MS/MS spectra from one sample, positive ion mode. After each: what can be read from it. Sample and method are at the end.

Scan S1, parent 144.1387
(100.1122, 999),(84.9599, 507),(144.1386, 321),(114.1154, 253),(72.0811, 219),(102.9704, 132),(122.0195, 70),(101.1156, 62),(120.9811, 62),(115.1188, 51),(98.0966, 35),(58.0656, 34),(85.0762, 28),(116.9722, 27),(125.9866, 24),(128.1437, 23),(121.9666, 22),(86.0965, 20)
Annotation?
The ion is C8H18NO+. tR 5 s.
Peaks: 144.1386 precursor | 100.1122 C6H14N+ (loss of C2H4O) | 72.0811 C4H10N+ (loss of C4H8O)

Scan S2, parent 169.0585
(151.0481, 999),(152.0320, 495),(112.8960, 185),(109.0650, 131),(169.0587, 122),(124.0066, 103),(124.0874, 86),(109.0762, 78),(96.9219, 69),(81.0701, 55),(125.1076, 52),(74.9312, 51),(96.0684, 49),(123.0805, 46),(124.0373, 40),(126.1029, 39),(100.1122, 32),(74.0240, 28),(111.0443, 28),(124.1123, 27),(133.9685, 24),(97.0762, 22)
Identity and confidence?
Ion C5H10N2NaO3+, likely [M+Na]+ of C5H10N2O3; structure open. tR 38 s.
Peaks: 169.0587 precursor | 152.0320 C5H7NNaO3+ (loss of NH3) | 151.0481 C5H8N2NaO2+ (loss of H2O)
Possible structures for C5H10N2O3 [M+Na]+ (probability): Glutamine, NC(=O)CCC(N)C(=O)O: 0.49 | none of these: 0.51

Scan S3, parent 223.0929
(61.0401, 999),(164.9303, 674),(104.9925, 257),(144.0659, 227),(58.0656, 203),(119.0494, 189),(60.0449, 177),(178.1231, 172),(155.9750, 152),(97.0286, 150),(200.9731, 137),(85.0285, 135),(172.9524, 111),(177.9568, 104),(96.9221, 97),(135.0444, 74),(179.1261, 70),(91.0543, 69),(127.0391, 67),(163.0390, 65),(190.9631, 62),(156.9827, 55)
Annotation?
Ion C7H15N2O6+, likely [M+H]+ of C7H14N2O6; structure open. Class: Organooxygen compounds. tR 49 s.
Peaks: 144.0659 C6H10NO3+ (loss of CH5NO3) | 127.0391 C6H7O3+ (loss of CH8N2O3) | 97.0286 C5H5O2+ | 85.0285 C4H5O2+ | 60.0449 C2H6NO+ | 58.0656 C3H8N+
Possible structures for C7H14N2O6 [M+H]+ (probability): NC(=O)NC1OC(CO)C(O)C(O)C1O: 0.44 | none of these: 0.56

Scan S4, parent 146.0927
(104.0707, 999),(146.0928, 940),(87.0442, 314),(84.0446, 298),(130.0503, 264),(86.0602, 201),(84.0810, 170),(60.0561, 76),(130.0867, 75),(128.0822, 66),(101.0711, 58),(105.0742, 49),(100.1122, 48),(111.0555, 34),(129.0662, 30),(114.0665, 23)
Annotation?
Ion C5H12N3O2+, likely [M+H]+ of C5H11N3O2; structure open. Class: Carboxylic acids and derivatives. tR 51 s.
Peaks: 146.0928 precursor | 128.0822 C5H10N3O+ (loss of H2O) | 104.0707 C4H10NO2+ (loss of CH2N2) | 101.0711 C4H9N2O+ (loss of CH3NO) | 87.0442 C4H7O2+ (loss of CH5N3) | 86.0602 C4H8NO+ (loss of CH4N2O) | 84.0446 C4H6NO+ (loss of CH6N2O)
Possible structures for C5H11N3O2 [M+H]+ (probability): 4-guanidinobutanoic acid, NC(N)=NCCCC(=O)O: 0.22 | none of these: 0.78

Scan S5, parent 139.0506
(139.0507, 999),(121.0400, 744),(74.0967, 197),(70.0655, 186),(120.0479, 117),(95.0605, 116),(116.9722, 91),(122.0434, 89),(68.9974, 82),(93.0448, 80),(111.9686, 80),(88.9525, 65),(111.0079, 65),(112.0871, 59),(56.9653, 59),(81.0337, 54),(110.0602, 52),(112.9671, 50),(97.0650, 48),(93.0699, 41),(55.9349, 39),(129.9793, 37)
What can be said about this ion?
Ion C6H7N2O2+, likely [M+H]+ of C6H6N2O2; structure open. tR 62 s.
Peaks: 139.0507 precursor | 121.0400 C6H5N2O+ (loss of H2O) | 95.0605 C5H7N2+ (loss of CO2) | 93.0448 C5H5N2+ (loss of CH2O2) | 81.0337 C5H5O+ (loss of CH2N2O) | 68.9974 C3HO2+ (loss of C3H6N2)
Possible structures for C6H6N2O2 [M+H]+ (probability): Urocanic acid, O=C(O)C=Cc1cnc[nH]1: 0.26 | 2-methanimidoyl-1H-pyrrole-3-carboxylic acid, N=Cc1[nH]ccc1C(=O)O: 0.04 | none of these: 0.70

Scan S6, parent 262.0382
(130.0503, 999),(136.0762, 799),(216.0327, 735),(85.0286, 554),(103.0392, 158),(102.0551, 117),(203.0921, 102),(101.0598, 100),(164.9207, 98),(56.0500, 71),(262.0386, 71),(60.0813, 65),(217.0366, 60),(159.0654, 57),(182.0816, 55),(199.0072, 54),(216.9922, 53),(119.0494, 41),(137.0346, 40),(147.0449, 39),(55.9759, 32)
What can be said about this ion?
Ion C9H12NO6S+, likely [M+H]+ of C9H11NO6S; structure open. Class: Carboxylic acids and derivatives. tR 63 s.
Peaks: 262.0386 precursor | 216.0327 C8H10NO4S+ (loss of CH2O2) | 199.0072 C8H7O4S+ (loss of CH5NO2) | 182.0816 C9H12NO3+ (loss of SO3) | 159.0654 C7H11O4+ | 136.0762 C8H10NO+ | 130.0503 C5H8NO3+ | 119.0494 C8H7O+ | 103.0392 C4H7O3+ | 102.0551 C4H8NO2+ | 101.0598 C5H9O2+ | 85.0286 C4H5O2+ | 56.0500 C3H6N+
Possible structures for C9H11NO6S [M+H]+ (probability): tyrosine O-sulfate, NC(Cc1ccc(OS(=O)(=O)O)cc1)C(=O)O: 0.49 | N-sulfotyrosine, O=C(O)C(Cc1ccc(O)cc1)NS(=O)(=O)O: 0.12 | none of these: 0.39

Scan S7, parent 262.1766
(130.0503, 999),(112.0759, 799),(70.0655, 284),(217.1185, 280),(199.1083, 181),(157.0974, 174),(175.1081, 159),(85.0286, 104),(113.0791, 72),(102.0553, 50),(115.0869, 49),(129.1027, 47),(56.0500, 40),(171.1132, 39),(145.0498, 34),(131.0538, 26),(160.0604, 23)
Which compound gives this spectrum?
The ion is C11H24N3O4+. Class: Carboxylic acids and derivatives. tR 68 s.
Peaks: 217.1185 C9H17N2O4+ (loss of C2H7N) | 199.1083 C9H15N2O3+ (loss of C2H9NO) | 175.1081 C7H15N2O3+ (loss of C4H9NO) | 157.0974 C7H13N2O2+ | 130.0503 C5H8NO3+ | 129.1027 C6H13N2O+ | 115.0869 C5H11N2O+ | 112.0759 C6H10NO+ | 102.0553 C4H8NO2+ | 85.0286 C4H5O2+ | 70.0655 C4H8N+
Possible structures for C11H20N2O4 [M+NH4]+ (probability): CCCC(=O)NCCCC(NC(C)=O)C(=O)O: 0.14 | CCCC(=O)NC(CCCNC(C)=O)C(=O)O (in silico): 0.07 | none of these: 0.79

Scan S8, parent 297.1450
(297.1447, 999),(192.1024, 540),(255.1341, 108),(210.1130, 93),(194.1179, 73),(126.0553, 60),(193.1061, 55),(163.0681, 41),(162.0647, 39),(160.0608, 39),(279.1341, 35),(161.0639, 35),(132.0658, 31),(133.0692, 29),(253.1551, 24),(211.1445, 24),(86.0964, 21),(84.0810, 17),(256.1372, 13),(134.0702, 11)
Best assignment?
Ion C14H21N2O5+, likely [M+H]+ of C14H20N2O5; structure open. Class: Carboxylic acids and derivatives. tR 142 s.
Peaks: 297.1447 precursor | 279.1341 C14H19N2O4+ (loss of H2O) | 255.1341 C12H19N2O4+ (loss of C2H2O) | 253.1551 C13H21N2O3+ (loss of CO2) | 211.1445 C11H19N2O2+ (loss of C3H2O3) | 210.1130 C11H16NO3+ (loss of C3H5NO2) | 194.1179 C11H16NO2+ | 192.1024 C11H14NO2+ | 160.0608 C6H10NO4+ | 132.0658 C5H10NO3+ | 126.0553 C6H8NO2+
Possible structures for C14H20N2O5 [M+H]+ (probability): CC(=O)NC(CCCCn1cc(O)c(=O)cc1C)C(=O)O (in silico): 0.10 | CC(=O)NC(CCCCn1ccc(=O)c(O)c1C)C(=O)O (in silico): 0.05 | CC(=O)NC(CCCCNCC(=O)c1ccco1)C(=O)O (in silico): 0.03 | none of these: 0.82

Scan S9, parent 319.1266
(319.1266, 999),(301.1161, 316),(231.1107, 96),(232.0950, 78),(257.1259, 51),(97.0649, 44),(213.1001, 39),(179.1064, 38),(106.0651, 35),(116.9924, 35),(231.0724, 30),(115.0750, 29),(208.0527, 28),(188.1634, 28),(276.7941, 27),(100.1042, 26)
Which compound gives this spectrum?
Ion C14H20N2NaO5+, likely [M+Na]+ of C14H20N2O5; structure open. tR 202 s.
Peaks: 319.1266 precursor | 301.1161 C14H18N2NaO4+ (loss of H2O) | 257.1259 C13H18N2NaO2+ (loss of CH2O3) | 232.0950 C11H15NNaO3+ (loss of C3H5NO2) | 231.1107 C11H16N2NaO2+ (loss of C3H4O3) | 213.1001 C11H14N2NaO+ | 179.1064 C11H15O2+ | 116.9924 C2HN2O4+ | 115.0750 C6H11O2+ | 106.0651 C7H8N+ | 97.0649 C6H9O+
Possible structures for C14H20N2O5 [M+Na]+ (probability): CC(=O)NC(CCCCn1c(C=O)ccc1CO)C(=O)O (in silico): 0.20 | CC=CC1CC(C(=O)O)N2C(=O)CC(O)C(NC(C)=O)C12: 0.07 | none of these: 0.73

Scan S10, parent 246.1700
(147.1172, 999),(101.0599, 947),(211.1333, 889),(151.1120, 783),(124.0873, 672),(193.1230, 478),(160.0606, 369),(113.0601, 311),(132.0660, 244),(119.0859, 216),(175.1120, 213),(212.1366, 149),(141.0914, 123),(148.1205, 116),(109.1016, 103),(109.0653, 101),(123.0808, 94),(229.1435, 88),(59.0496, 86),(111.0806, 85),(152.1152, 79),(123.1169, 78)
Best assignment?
The ion is C12H24NO4+. tR 226 s.
Peaks: 229.1435 C12H21O4+ (loss of NH3) | 211.1333 C12H19O3+ (loss of H2O + NH3) | 193.1230 C12H17O2+ (loss of 2 H2O + NH3) | 175.1120 C12H15O+ (loss of H9NO3) | 160.0606 C6H10NO4+ (loss of C6H14) | 151.1120 C10H15O+ (loss of C2H9NO3) | 147.1172 C11H15+ (loss of CH9NO4) | 141.0914 C8H13O2+ | 123.1169 C9H15+ | 123.0808 C8H11O+ | 119.0859 C9H11+ | 113.0601 C6H9O2+ | 111.0806 C7H11O+ | 109.1016 C8H13+ | 109.0653 C7H9O+ | 101.0599 C5H9O2+ | 59.0496 C3H7O+

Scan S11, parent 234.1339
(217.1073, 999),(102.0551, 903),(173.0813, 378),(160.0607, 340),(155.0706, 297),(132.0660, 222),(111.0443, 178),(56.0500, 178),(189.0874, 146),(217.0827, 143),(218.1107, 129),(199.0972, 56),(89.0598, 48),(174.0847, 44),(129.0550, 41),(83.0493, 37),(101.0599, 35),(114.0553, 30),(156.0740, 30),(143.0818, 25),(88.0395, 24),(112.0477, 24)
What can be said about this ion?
The ion is C10H20NO5+. This ion alone may not settle the call. tR 229 s.
Peaks: 217.1073 C10H17O5+ (loss of NH3) | 199.0972 C10H15O4+ (loss of H2O + NH3) | 173.0813 C8H13O4+ (loss of C2H7NO) | 160.0607 C6H10NO4+ (loss of C4H10O) | 155.0706 C8H11O3+ (loss of C2H9NO2) | 129.0550 C6H9O3+ | 111.0443 C6H7O2+ | 89.0598 C4H9O2+

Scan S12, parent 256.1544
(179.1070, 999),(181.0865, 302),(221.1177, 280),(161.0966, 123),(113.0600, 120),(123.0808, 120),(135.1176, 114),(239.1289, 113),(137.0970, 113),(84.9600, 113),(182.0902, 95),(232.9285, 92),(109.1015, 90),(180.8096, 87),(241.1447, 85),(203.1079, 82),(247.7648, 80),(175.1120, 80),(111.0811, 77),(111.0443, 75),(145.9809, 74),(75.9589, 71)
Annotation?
Ion C13H22NO4+, likely [M+NH4]+ of C13H18O4; structure open. tR 281 s.
Peaks: 239.1289 C13H19O4+ (loss of NH3) | 221.1177 C13H17O3+ (loss of H2O + NH3) | 203.1079 C13H15O2+ (loss of 2 H2O + NH3) | 181.0865 C10H13O3+ (loss of C3H9NO) | 179.1070 C11H15O2+ (loss of C2H7NO2) | 175.1120 C12H15O+ (loss of CH7NO3) | 161.0966 C11H13O+ (loss of C2H9NO3) | 137.0970 C9H13O+ | 135.1176 C10H15+ | 123.0808 C8H11O+ | 113.0600 C6H9O2+ | 111.0811 C7H11O+ | 111.0443 C6H7O2+ | 109.1015 C8H13+

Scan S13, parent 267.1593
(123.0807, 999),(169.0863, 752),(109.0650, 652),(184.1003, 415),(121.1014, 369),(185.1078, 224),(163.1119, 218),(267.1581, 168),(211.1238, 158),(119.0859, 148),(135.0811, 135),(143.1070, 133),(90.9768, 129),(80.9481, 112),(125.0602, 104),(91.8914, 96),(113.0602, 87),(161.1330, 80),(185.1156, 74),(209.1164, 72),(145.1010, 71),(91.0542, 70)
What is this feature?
The ion is C15H23O4+. tR 283 s.
Peaks: 267.1581 precursor | 169.0863 C9H13O3+ (loss of C6H10O) | 163.1119 C11H15O+ | 161.1330 C12H17+ | 145.1010 C11H13+ | 143.1070 C8H15O2+ | 135.0811 C9H11O+ | 125.0602 C7H9O2+ | 123.0807 C8H11O+ | 121.1014 C9H13+ | 119.0859 C9H11+ | 113.0602 C6H9O2+ | 109.0650 C7H9O+ | 91.0542 C7H7+

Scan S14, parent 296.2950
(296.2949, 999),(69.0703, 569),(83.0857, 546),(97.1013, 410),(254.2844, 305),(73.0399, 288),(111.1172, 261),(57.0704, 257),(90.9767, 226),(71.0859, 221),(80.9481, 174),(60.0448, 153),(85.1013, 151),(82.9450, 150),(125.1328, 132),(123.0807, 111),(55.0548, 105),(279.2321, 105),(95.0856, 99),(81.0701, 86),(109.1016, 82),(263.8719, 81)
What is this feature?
The ion is C19H38NO+. tR 346 s.
Peaks: 296.2949 precursor | 254.2844 C17H36N+ (loss of C2H2O) | 125.1328 C9H17+ | 123.0807 C8H11O+ | 111.1172 C8H15+ | 109.1016 C8H13+ | 97.1013 C7H13+ | 95.0856 C7H11+ | 85.1013 C6H13+ | 83.0857 C6H11+ | 81.0701 C6H9+ | 71.0859 C5H11+ | 69.0703 C5H9+ | 60.0448 C2H6NO+ | 57.0704 C4H9+ | 55.0548 C4H7+

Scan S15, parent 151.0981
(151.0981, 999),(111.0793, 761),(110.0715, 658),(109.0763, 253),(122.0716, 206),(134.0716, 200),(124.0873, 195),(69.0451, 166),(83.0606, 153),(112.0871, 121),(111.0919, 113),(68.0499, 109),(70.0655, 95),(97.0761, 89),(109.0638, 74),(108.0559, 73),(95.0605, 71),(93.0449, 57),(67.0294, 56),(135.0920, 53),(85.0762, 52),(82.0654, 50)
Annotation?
The ion is C7H11N4+. tR 461 s.
Peaks: 151.0981 precursor | 134.0716 C7H8N3+ (loss of NH3) | 124.0873 C6H10N3+ (loss of HCN) | 122.0716 C6H8N3+ (loss of CH3N) | 112.0871 C5H10N3+ (loss of C2HN) | 111.0919 C6H11N2+ (loss of CN2) | 110.0715 C5H8N3+ (loss of C2H3N) | 109.0763 C6H9N2+ (loss of CH2N2) | 108.0559 C5H6N3+ (loss of C2H5N) | 97.0761 C5H9N2+ (loss of C2H2N2) | 95.0605 C5H7N2+ (loss of C2H4N2) | 93.0449 C5H5N2+ (loss of C2H6N2) | 85.0762 C4H9N2+ (loss of C3H2N2) | 83.0606 C4H7N2+ (loss of C3H4N2) | 82.0654 C5H8N+ (loss of C2H3N3) | 70.0655 C4H8N+ (loss of C3H3N3) | 69.0451 C3H5N2+ (loss of C4H6N2) | 68.0499 C4H6N+ (loss of C3H5N3) | 67.0294 C3H3N2+ (loss of C4H8N2)

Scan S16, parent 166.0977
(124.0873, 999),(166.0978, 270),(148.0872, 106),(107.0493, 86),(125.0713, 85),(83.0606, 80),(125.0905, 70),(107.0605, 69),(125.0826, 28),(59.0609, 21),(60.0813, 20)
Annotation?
Ion C8H12N3O+, likely [M+H]+ of C8H11N3O; structure open. tR 579 s.
Peaks: 166.0978 precursor | 148.0872 C8H10N3+ (loss of H2O) | 125.0713 C6H9N2O+ (loss of C2H3N) | 124.0873 C6H10N3+ (loss of C2H2O) | 107.0605 C6H7N2+ (loss of C2H5NO) | 107.0493 C7H7O+ (loss of CH5N3) | 83.0606 C4H7N2+ (loss of C4H5NO)
Possible structures for C8H11N3O [M+H]+ (probability): N-(2,5-dimethylpyrimidin-4-yl)acetamide, CC(=O)Nc1nc(C)ncc1C (in silico): 0.09 | CC(=O)Nc1cnc(C)nc1C (in silico): 0.04 | CC(=O)Nc1nc(C)cnc1C (in silico): 0.04 | none of these: 0.83

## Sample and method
Source: Rattus norvegicus
Instrument: Q Exactive
Sex: male
Data set: Nicotine Feeding Response Metabolomics
